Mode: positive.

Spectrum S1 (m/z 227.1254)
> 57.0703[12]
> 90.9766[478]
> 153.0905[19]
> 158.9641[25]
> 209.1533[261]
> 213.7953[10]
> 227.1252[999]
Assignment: No confident match or formula. RT = 4.2 min

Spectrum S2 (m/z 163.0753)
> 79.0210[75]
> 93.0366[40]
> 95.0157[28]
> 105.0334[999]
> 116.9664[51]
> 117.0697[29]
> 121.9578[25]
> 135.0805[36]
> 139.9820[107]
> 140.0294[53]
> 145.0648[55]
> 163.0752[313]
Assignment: The ion is C10H11O2+. Estimated probability 1.00. RT = 4.2 min.
Peak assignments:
  163.0752 C10H11O2+ precursor
  145.0648 C10H9O+
  105.0334 C7H5O+
Chance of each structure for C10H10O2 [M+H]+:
  29% Allyl benzoate, C=CCOC(=O)c1ccccc1
  17% Benzoylacetone, CC(=O)CC(=O)c1ccccc1
  54% other

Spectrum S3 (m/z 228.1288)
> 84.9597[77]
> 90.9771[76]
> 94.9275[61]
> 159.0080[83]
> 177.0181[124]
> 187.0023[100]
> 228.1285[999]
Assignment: No confident match or formula. RT = 4.2 min

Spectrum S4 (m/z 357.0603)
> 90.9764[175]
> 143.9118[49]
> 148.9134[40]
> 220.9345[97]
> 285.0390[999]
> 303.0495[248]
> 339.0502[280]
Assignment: The ion is C18H13O8+. Estimated probability 1.00. RT = 4.4 min.
Peak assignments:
  339.0502 C18H11O7+
  303.0495 C15H11O7+
  285.0390 C15H9O6+

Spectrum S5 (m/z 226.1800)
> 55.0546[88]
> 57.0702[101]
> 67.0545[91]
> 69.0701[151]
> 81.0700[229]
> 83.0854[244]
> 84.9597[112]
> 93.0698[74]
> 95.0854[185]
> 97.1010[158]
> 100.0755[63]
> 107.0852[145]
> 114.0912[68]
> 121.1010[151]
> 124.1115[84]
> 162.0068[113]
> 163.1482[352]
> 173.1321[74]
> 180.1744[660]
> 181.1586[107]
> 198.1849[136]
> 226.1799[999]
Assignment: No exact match. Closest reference: FA 13:1;O2 ([M+H-H2O]+ 227.1642), shifted by -0.9840 (+HN -O). That gives C13H24NO2+. Most simply O replaced by NH (such as acid to amide), position undetermined. The formula is firmer than the structure. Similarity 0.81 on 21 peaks. RT = 4.4 min.
Peak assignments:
  226.1799 C13H24NO2+ precursor
  181.1586 C12H21O+
  180.1744 C12H22N+
  163.1482 C12H19+
  124.1115 C8H14N+
  121.1010 C9H13+
  114.0912 C6H12NO+
  107.0852 C8H11+
  100.0755 C5H10NO+
  97.1010 C7H13+
  95.0854 C7H11+
  93.0698 C7H9+
  83.0854 C6H11+
  81.0700 C6H9+
  69.0701 C5H9+
  67.0545 C5H7+
  57.0702 C4H9+
  55.0546 C4H7+

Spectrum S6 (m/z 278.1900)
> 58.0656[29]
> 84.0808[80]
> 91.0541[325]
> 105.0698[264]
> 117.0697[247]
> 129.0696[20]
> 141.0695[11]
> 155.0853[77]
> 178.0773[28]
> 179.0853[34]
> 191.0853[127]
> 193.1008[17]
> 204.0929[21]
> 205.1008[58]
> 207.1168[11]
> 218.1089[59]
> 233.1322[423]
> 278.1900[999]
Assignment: Neutral formula C20H23N ([M+H]+); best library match Amitriptyline, SMILES c12ccccc1CCc1ccccc1C2=CCCN(C)C. Compound class: Benzenoids > Dibenzocycloheptenes. RT = 4.4 min.
Peak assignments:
  278.1900 C20H24N+ precursor
  233.1322 C18H17+
  218.1089 C17H14+•
  207.1168 C16H15+ (*C=C1c2ccccc2CCc2ccccc21)
  205.1008 C16H13+ (*C=C1c2ccccc2CCc2ccccc21)
  193.1008 C15H13+
  191.0853 C15H11+
  179.0853 C14H11+
  155.0853 C12H11+
  141.0695 C11H9+
  129.0696 C10H9+
  117.0697 C9H9+
  105.0698 C8H9+
  91.0541 C7H7+ benzyl/tropylium
  84.0808 C5H10N+
  58.0656 C3H8N+ dimethyliminium

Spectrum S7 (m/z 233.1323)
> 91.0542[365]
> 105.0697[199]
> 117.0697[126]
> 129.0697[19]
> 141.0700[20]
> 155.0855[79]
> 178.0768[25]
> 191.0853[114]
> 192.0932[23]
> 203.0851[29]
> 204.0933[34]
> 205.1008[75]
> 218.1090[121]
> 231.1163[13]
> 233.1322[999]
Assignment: The ion is C18H17+. Estimated probability 1.00. RT = 4.4 min.
Peak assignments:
  233.1322 C18H17+ precursor
  218.1090 C17H14+•
  205.1008 C16H13+
  203.0851 C16H11+
  191.0853 C15H11+
  155.0855 C12H11+
  141.0700 C11H9+
  129.0697 C10H9+
  117.0697 C9H9+
  105.0697 C8H9+
  91.0542 C7H7+

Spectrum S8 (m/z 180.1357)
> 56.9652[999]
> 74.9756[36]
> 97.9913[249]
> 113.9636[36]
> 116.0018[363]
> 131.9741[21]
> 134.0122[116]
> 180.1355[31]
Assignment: Not annotated. RT = 4.6 min

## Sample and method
Instrument: Q Exactive
Method: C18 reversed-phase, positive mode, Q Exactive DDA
Run type: blank
Title: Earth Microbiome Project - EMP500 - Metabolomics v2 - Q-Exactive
